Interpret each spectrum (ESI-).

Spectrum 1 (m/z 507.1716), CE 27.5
strong (>30%): 111.0452 [C6H7O2-]
medium (5-30%): 141.0558 [C7H9O3-] 83.0502 [C5H7O-]
weak (<5%): 321.1190 315.0732 303.1086 [C13H19O8-] 187.0612 71.0138 59.0138
Result: Best ion formula, uncertain: C21H31O14-.

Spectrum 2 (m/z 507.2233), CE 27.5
strong (>30%): 507.2221 [C26H35O10- (precursor)] 489.2128 [C26H33O9- (loss of H2O)]
medium (5-30%): 463.2334 193.0503 [C10H9O4-] 149.0608 [C9H9O2-] 121.0296 [C7H5O2-] 99.0089 [C4H3O3-] 85.0295 [C4H5O2-] 73.0294 [C3H5O2-] 72.9931 [C2HO3-] 71.0138 [C3H3O2-] 61.9883 59.0138 [C2H3O2-]
weak (<5%): 123.0453 [C7H7O2-] 113.0245 [C5H5O3-] 111.0452 [C6H7O2-] 101.0242 [C4H5O3-] 93.0346 [C6H5O-]
Result: The ion is C26H35O10-.

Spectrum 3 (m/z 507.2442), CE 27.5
strong (>30%): 463.2548 [C22H39O10- (loss of CO2)] 59.0138 [C2H3O2-]
medium (5-30%): 445.2438 259.1917 [C14H27O4-] 113.0243 [C5H5O3-] 101.0244 [C4H5O3-] 85.0294 [C4H5O2-] 73.0295 [C3H5O2-] 71.0138 [C3H3O2-] 61.9884
weak (<5%): 464.2581 403.2320 361.2221 103.0401 89.0244 [C3H5O3-] 83.0138
Result: Likely formula C23H40O12 ([M-H]-, ion C23H39O12-).

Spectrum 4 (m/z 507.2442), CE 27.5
strong (>30%): 463.2547 [C22H39O10- (loss of CO2)] 73.0294 [C3H5O2-] 71.0138 [C3H3O2-] 59.0138 [C2H3O2-]
medium (5-30%): 464.2576 297.1871 [C20H25O2-] 161.0458 [C6H9O5-] 119.0352 [C4H7O4-] 113.0246 [C5H5O3-] 101.0244 [C4H5O3-] 89.0245 [C3H5O3-] 87.0087 [C3H3O3-] 85.0295 [C4H5O2-]
weak (<5%): 347.2065 95.0140 83.0138 [C4H3O2-] 61.9882 57.0344
Result: The ion is C23H39O12-.

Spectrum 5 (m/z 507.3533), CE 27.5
strong (>30%): 507.3535 [C26H51O9- (precursor)] 101.0244 [C4H5O3-] 71.0138 [C3H3O2-]
medium (5-30%): 345.3006 161.0455 [C6H9O5-] 159.0299 [C6H7O5-] 113.0245 [C5H5O3-] 99.0088 [C4H3O3-] 89.0244 [C3H5O3-] 85.0295 [C4H5O2-] 83.0138 [C4H3O2-] 73.0294 [C3H5O2-] 59.0138 [C2H3O2-]
weak (<5%): 143.0350 [C6H7O4-] 119.0350 [C4H7O4-] 95.0139 [C5H3O2-] 57.0345 [C3H5O-] 55.0188 [C3H3O-]
Result: The ion is C26H51O9-.

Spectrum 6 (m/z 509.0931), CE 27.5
strong (>30%): 167.0349 [C8H7O4-] 129.0194 [C5H5O4-] 85.0295 [C4H5O2-]
medium (5-30%): 359.0621 [C14H15O11-] 341.0505 297.0612 235.0607 191.0195 [C6H7O7-] 173.0089 [C6H5O6-] 147.0299 [C5H7O5-] 123.0452 [C7H7O2-] 111.0088 [C5H3O3-] 71.0138 [C3H3O2-] 59.0138 [C2H3O2-] 57.0345 [C3H5O-]
weak (<5%): 152.0116 108.0217 83.0138 [C4H3O2-]
Result: Likely formula C22H22O14 ([M-H]-, ion C22H21O14-).
Chance of each structure for C22H22O14 [M-H]-: COc1cc(C(=O)OC(C(=O)O)C(O)C(O)C(OC(=O)c2ccc(O)c(OC)c2)C(=O)O)ccc1O (in silico) (0.12) | COc1cc(C(=O)OC(C(=O)O)C(O)C(OC(=O)c2ccc(O)c(OC)c2)C(O)C(=O)O)ccc1O (in silico) (0.07) | something else (0.81)

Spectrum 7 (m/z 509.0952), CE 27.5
strong (>30%): 85.0295 [C4H5O2-] 59.0138 [C2H3O2-]
medium (5-30%): 359.0619 [C14H15O11-] 347.1505 235.0609 [C12H11O5-] 191.0196 [C6H7O7-] 179.0562 [C6H11O6-] 173.0093 [C6H5O6-] 167.0349 [C8H7O4-] 147.0300 [C5H7O5-] 129.0194 [C5H5O4-] 123.0454 [C7H7O2-] 111.0087 [C5H3O3-] 101.0244 [C4H5O3-] 89.0245 [C3H5O3-] 71.0138 [C3H3O2-] 61.9883 57.0345 [C3H5O-]
Result: Likely formula C22H22O14 ([M-H]-, ion C22H21O14-).
Chance of each structure for C22H22O14 [M-H]-: COc1cc(C(=O)OC(C(=O)O)C(O)C(O)C(OC(=O)c2ccc(O)c(OC)c2)C(=O)O)ccc1O (in silico) (0.12) | COc1cc(C(=O)OC(C(=O)O)C(O)C(OC(=O)c2ccc(O)c(OC)c2)C(O)C(=O)O)ccc1O (in silico) (0.07) | something else (0.81)

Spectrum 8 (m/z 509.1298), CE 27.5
strong (>30%): 509.1295 [C23H25O13- (precursor)] 303.0509 [C15H11O7-] 217.0504 [C12H9O4-] 202.0271 [C11H6O4-•] 158.0373 [C10H6O2-•]
medium (5-30%): 465.1402 [C22H25O11- (loss of CO2)] 363.0718 261.0403 [C13H9O6-] 259.0610 [C14H11O5-] 244.0382 201.0557 [C12H9O3-] 173.0607 [C11H9O2-] 103.0400 [C4H7O3-] 59.0138 [C2H3O2-]
weak (<5%): 333.0604 161.0240 [C9H5O3-] 85.0295 [C4H5O2-] 71.0138 [C3H3O2-]
Result: Likely formula C23H26O13 ([M-H]-, ion C23H25O13-).

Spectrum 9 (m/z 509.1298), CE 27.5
strong (>30%): 509.1298 [C23H25O13- (precursor)] 303.0509 [C15H11O7-] 217.0504 [C12H9O4-] 202.0271 [C11H6O4-•] 158.0373 [C10H6O2-•]
medium (5-30%): 363.0720 [C17H15O9-] 261.0401 259.0605 201.0559 [C12H9O3-] 173.0607 [C11H9O2-] 161.0246 [C9H5O3-] 103.0402 [C4H7O3-]
weak (<5%): 333.0609 244.0381 200.0478 85.0294 [C4H5O2-] 71.0137 [C3H3O2-] 59.0139 [C2H3O2-]
Result: Likely formula C23H26O13 ([M-H]-, ion C23H25O13-).

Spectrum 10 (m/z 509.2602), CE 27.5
strong (>30%): 85.0295 [C4H5O2-] 59.0138 [C2H3O2-]
medium (5-30%): 449.2388 407.2285 [C19H35O9-] 389.2178 167.0349 [C8H7O4-] 129.0195 [C5H5O4-] 101.0244 [C4H5O3-] 71.0138 [C3H3O2-] 57.0345 [C3H5O-]
weak (<5%): 147.0304 113.0244 [C5H5O3-] 111.0089 89.0243 [C3H5O3-] 73.0295
Result: Best ion formula, uncertain: C23H41O12-.

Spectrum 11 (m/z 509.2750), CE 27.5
strong (>30%): 509.2754 [C27H41O9- (precursor)] 119.0350 [C4H7O4-] 113.0244 [C5H5O3-] 101.0244 [C4H5O3-] 89.0244 [C3H5O3-] 87.0087 [C3H3O3-] 71.0138 [C3H3O2-] 59.0138 [C2H3O2-]
medium (5-30%): 347.2225 329.2119 317.2123 [C20H29O3-] 299.2014 179.0560 [C6H11O6-] 161.0455 [C6H9O5-] 143.0349 [C6H7O4-] 85.0295 [C4H5O2-] 83.0138 [C4H3O2-] 73.0294 [C3H5O2-]
Result: Likely formula C27H42O9 ([M-H]-, ion C27H41O9-).

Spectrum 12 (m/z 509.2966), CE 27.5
strong (>30%): 509.2963 [C24H45O11- (precursor)] 329.2333 [C18H33O5-]
medium (5-30%): 101.0244 [C4H5O3-] 89.0244 [C3H5O3-] 71.0138 [C3H3O2-] 59.0138 [C2H3O2-]
weak (<5%): 347.2438 [C18H35O6-] 227.1651 [C13H23O3-] 207.1749 181.1595 [C12H21O-] 161.0453 [C6H9O5-] 119.0351 [C4H7O4-] 113.0245 [C5H5O3-] 85.0296 [C4H5O2-] 75.0087 [C2H3O3-] 73.0294 [C3H5O2-] 61.9884 57.0344
Result: Likely formula C24H46O11 ([M-H]-, ion C24H45O11-).

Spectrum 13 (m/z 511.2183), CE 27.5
strong (>30%): 511.2184 [C25H35O11- (precursor)] 265.0927 [C10H17O8-]
medium (5-30%): 263.1287 [C15H19O4-] 245.1179 219.1388 [C14H19O2-] 204.1154 [C13H16O2-•] 201.1283 [C14H17O-] 161.0454 [C6H9O5-] 151.0764 [C9H11O2-] 116.9286 113.0244 [C5H5O3-] 103.0401 [C4H7O3-] 101.0244 [C4H5O3-] 89.0245 [C3H5O3-] 85.0295 [C4H5O2-] 71.0138 [C3H3O2-] 59.0138 [C2H3O2-]
weak (<5%): 73.0294 [C3H5O2-]
Result: Likely formula C25H36O11 ([M-H]-, ion C25H35O11-). Likely class: Prenol lipids.

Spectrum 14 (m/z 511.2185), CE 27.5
strong (>30%): 511.2184 [C25H35O11- (precursor)] 265.0928 [C10H17O8-] 103.0402 [C4H7O3-]
medium (5-30%): 263.1288 [C15H19O4-] 245.1185 [C15H17O3-] 219.1390 [C14H19O2-] 204.1155 [C13H16O2-•] 201.1284 [C14H17O-] 101.0244 [C4H5O3-] 89.0245 [C3H5O3-] 85.0295 [C4H5O2-] 71.0138 [C3H3O2-] 59.0138 [C2H3O2-]
weak (<5%): 287.1284 203.1078 [C13H15O2-] 125.0608 [C7H9O2-] 113.0246 [C5H5O3-] 57.0345 [C3H5O-]
Result: Likely formula C25H36O11 ([M-H]-, ion C25H35O11-). Likely class: Prenol lipids.

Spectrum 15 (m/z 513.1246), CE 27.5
strong (>30%): 291.0511 [C14H11O7-] 251.0560 [C12H11O6-]
medium (5-30%): 513.1214 [C22H25O14- (precursor)] 351.0721 [C16H15O9-] 349.0927 [C17H17O8-] 307.0819 303.0884 [C16H15O6-] 289.0718 [C15H13O6-] 285.0771 [C16H13O5-] 271.0613 [C15H11O5-] 249.0768 [C13H13O5-] 247.0611 [C13H11O5-] 207.0661 [C11H11O4-] 177.0556 [C10H9O3-] 175.0400 [C10H7O3-] 162.0322 [C9H6O3-•] 148.0530 [C9H8O2-•] 134.0374 [C8H6O2-•]
Result: Likely formula C22H26O14 ([M-H]-, ion C22H25O14-).

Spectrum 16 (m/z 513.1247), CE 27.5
strong (>30%): 291.0511 [C14H11O7-] 251.0559 [C12H11O6-] 177.0556 [C10H9O3-]
medium (5-30%): 351.0717 349.0929 [C17H17O8-] 307.0823 [C15H15O7-] 303.0874 [C16H15O6-] 289.0718 [C15H13O6-] 285.0768 [C16H13O5-] 271.0615 [C15H11O5-] 249.0765 247.0610 [C13H11O5-] 207.0660 [C11H11O4-] 175.0400 [C10H7O3-] 162.0322 [C9H6O3-•] 161.0244 [C9H5O3-] 148.0530 [C9H8O2-•] 134.0375
Result: Likely formula C22H26O14 ([M-H]-, ion C22H25O14-).

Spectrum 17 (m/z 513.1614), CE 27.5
strong (>30%): 323.0769 189.0768 [C8H13O5-] 161.0244 [C9H5O3-] 135.0453 [C8H7O2-] 59.0138 [C2H3O2-]
medium (5-30%): 513.1540 351.1064 341.0878 [C15H17O9-] 179.0347 [C9H7O4-] 160.0168 143.0715 [C7H11O3-] 133.0296 [C8H5O2-] 127.0767 [C7H11O2-] 101.0244 [C4H5O3-] 85.0295 [C4H5O2-] 71.0138 [C3H3O2-] 61.9883
weak (<5%): 152.0113
Result: The ion is C23H29O13-.

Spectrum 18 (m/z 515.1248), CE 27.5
strong (>30%): 341.1087 [C12H21O11-] 89.0245 [C3H5O3-] 71.0138 [C3H3O2-] 59.0138 [C2H3O2-]
medium (5-30%): 323.1317 179.0562 [C6H11O6-] 173.0452 [C7H9O5-] 173.0092 [C6H5O6-] 142.9984 [C5H3O5-] 119.0348 [C4H7O4-] 113.0245 [C5H5O3-] 112.9882 [C4HO4-] 111.0453 [C6H7O2-] 101.0244 [C4H5O3-] 99.0087 [C4H3O3-] 85.0295 [C4H5O2-]
weak (<5%): 161.0452 [C6H9O5-] 95.0139
Result: Likely formula C18H28O17 ([M-H]-, ion C18H27O17-).

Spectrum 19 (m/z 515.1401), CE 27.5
strong (>30%): 455.1194 [C20H23O12- (loss of C2H4O2)] 189.0557 [C11H9O3-] 161.0244 [C9H5O3-]
medium (5-30%): 515.1399 [C22H27O14- (precursor)] 413.1087 [C18H21O11-] 369.1184 345.0823 275.0561 [C14H11O6-] 231.0663 [C13H11O4-] 171.0451 [C11H7O2-] 161.0607 [C10H9O2-] 149.0608 [C9H9O2-] 135.0453 [C8H7O2-] 109.0295 [C6H5O2-] 83.0138 [C4H3O2-] 73.0294 [C3H5O2-] 71.0139 [C3H3O2-] 59.0138 [C2H3O2-]
Result: The ion is C22H27O14-.

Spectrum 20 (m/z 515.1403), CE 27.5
strong (>30%): 515.1394 [C22H27O14- (precursor)] 293.0666 [C14H13O7-] 251.0560 [C12H11O6-] 219.0659 [C12H11O4-] 177.0555 [C10H9O3-] 135.0451 [C8H7O2-]
medium (5-30%): 473.1303 [C20H25O13- (loss of C2H2O)] 471.1495 273.0767 [C15H13O5-] 219.0312 [C11H7O5-] 191.0349 [C10H7O4-] 189.0558 [C11H9O3-] 163.0399 [C9H7O3-] 162.0322 [C9H6O3-•] 148.0531 [C9H8O2-•] 109.0295 [C6H5O2-] 71.0138 [C3H3O2-] 59.0138 [C2H3O2-]
Result: Likely formula C22H28O14 ([M-H]-, ion C22H27O14-).

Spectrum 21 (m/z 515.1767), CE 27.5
strong (>30%): 267.1238 [C14H19O5-] 223.1339 [C13H19O3-] 59.0138 [C2H3O2-]
medium (5-30%): 471.2235 267.1593 265.0934 [C10H17O8-] 249.1131 [C14H17O4-] 205.1228 189.0921 [C12H13O2-] 187.1129 [C13H15O-] 161.1338 [C12H17-] 161.0972 [C11H13O-] 107.0500 [C7H7O-] 103.0400 [C4H7O3-] 101.0245 [C4H5O3-] 85.0295 [C4H5O2-] 73.0295 [C3H5O2-] 71.0138 [C3H3O2-]
Result: Likely formula C23H32O13 ([M-H]-, ion C23H31O13-).

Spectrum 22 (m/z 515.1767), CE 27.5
strong (>30%): 59.0138 [C2H3O2-]
medium (5-30%): 471.1839 267.1241 [C14H19O5-] 249.1131 [C14H17O4-] 223.1341 [C13H19O3-] 205.1233 [C13H17O2-] 187.1132 [C13H15O-] 161.1335 [C12H17-] 161.0456 [C6H9O5-] 113.0247 [C5H5O3-] 101.0244 [C4H5O3-] 89.0244 [C3H5O3-] 85.0297 [C4H5O2-] 83.0139 [C4H3O2-] 73.0295 [C3H5O2-] 71.0138 [C3H3O2-] 61.9882
weak (<5%): 107.0503 [C7H7O-]
Result: Likely formula C23H32O13 ([M-H]-, ion C23H31O13-).

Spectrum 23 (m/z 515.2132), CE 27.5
strong (>30%): 515.2129 [C24H35O12- (precursor)] 265.0927 [C10H17O8-]
medium (5-30%): 429.1754 267.1233 223.1339 [C13H19O3-] 103.0402 [C4H7O3-] 101.0244 [C4H5O3-] 89.0244 [C3H5O3-] 85.0295 [C4H5O2-] 71.0139 [C3H3O2-] 59.0138 [C2H3O2-]
weak (<5%): 455.1911 369.1558 [C18H25O8-] 205.1232 [C13H17O2-] 187.1127 [C13H15O-] 161.0974 [C11H13O-] 119.0350 [C4H7O4-] 113.0244 [C5H5O3-]
Result: Likely formula C24H36O12 ([M-H]-, ion C24H35O12-).

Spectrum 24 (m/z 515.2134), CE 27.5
strong (>30%): 515.2122 [C24H35O12- (precursor)] 265.0927 [C10H17O8-] 103.0401 [C4H7O3-] 59.0138 [C2H3O2-]
medium (5-30%): 429.1750 267.1228 223.1339 [C13H19O3-] 119.0351 [C4H7O4-] 101.0244 [C4H5O3-] 89.0245 [C3H5O3-] 85.0295 [C4H5O2-] 71.0138 [C3H3O2-]
weak (<5%): 455.1943 [C22H31O10- (loss of C2H4O2)] 369.1565 [C18H25O8-] 187.1126 [C13H15O-] 161.0974 [C11H13O-] 113.0243 [C5H5O3-] 57.0344 [C3H5O-]
Result: Likely formula C24H36O12 ([M-H]-, ion C24H35O12-).

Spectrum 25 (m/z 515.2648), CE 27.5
strong (>30%): 515.2651 [C29H39O8- (precursor)] 473.2544 [C27H37O7- (loss of C2H2O)] 99.0452 [C5H7O2-]
medium (5-30%): 455.2447 [C27H35O6- (loss of C2H4O2)] 429.2652 [C26H37O5- (loss of C3H2O3)] 373.2018 347.2228 [C21H31O4-] 79.0553 [C6H7-] 59.0138 [C2H3O2-]
weak (<5%): 474.2590 295.1544 161.0971
Result: The ion is C29H39O8-.

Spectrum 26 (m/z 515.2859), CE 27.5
strong (>30%): 75.0087 [C2H3O3-]
weak (<5%): 277.2172
Result: The ion is C26H43O10-.

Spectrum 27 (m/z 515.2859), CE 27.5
strong (>30%): 75.0087 [C2H3O3-]
weak (<5%): 277.2172
Result: The ion is C26H43O10-.

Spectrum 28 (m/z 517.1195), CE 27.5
strong (>30%): 517.1185 [C21H25O15- (precursor)] 337.0508 293.0666 [C14H13O7-] 221.0453 [C11H9O5-] 175.0243 [C6H7O6-] 135.0452 [C8H7O2-]
medium (5-30%): 499.1075 265.0352 [C12H9O7-] 203.0349 [C11H7O4-] 179.0349 [C9H7O4-] 175.0397 [C10H7O3-] 157.0141 [C6H5O5-] 149.0607 [C9H9O2-] 115.0037 [C4H3O4-] 87.0087 [C3H3O3-] 85.0295 [C4H5O2-] 71.0138 [C3H3O2-] 59.0138 [C2H3O2-]
Result: Likely formula C21H26O15 ([M-H]-, ion C21H25O15-).

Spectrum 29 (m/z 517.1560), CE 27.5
strong (>30%): 517.1559 [C22H29O14- (precursor)] 193.0504 [C10H9O4-] 178.0270 [C9H6O4-•] 134.0374 [C8H6O2-•]
medium (5-30%): 397.1140 [C18H21O10-] 149.0607 [C9H9O2-] 145.0296 [C9H5O2-] 137.0245 [C7H5O3-] 85.0295 [C4H5O2-] 71.0136 [C3H3O2-] 59.0138 [C2H3O2-]
weak (<5%): 191.0710 173.0606 133.0657 [C9H9O-] 113.0246 101.0244 [C4H5O3-] 89.0245 [C3H5O3-] 83.0138
Result: Likely formula C22H30O14 ([M-H]-, ion C22H29O14-).

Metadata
Study organism: Melia azedarach
MS platform: Q Exactive
Study: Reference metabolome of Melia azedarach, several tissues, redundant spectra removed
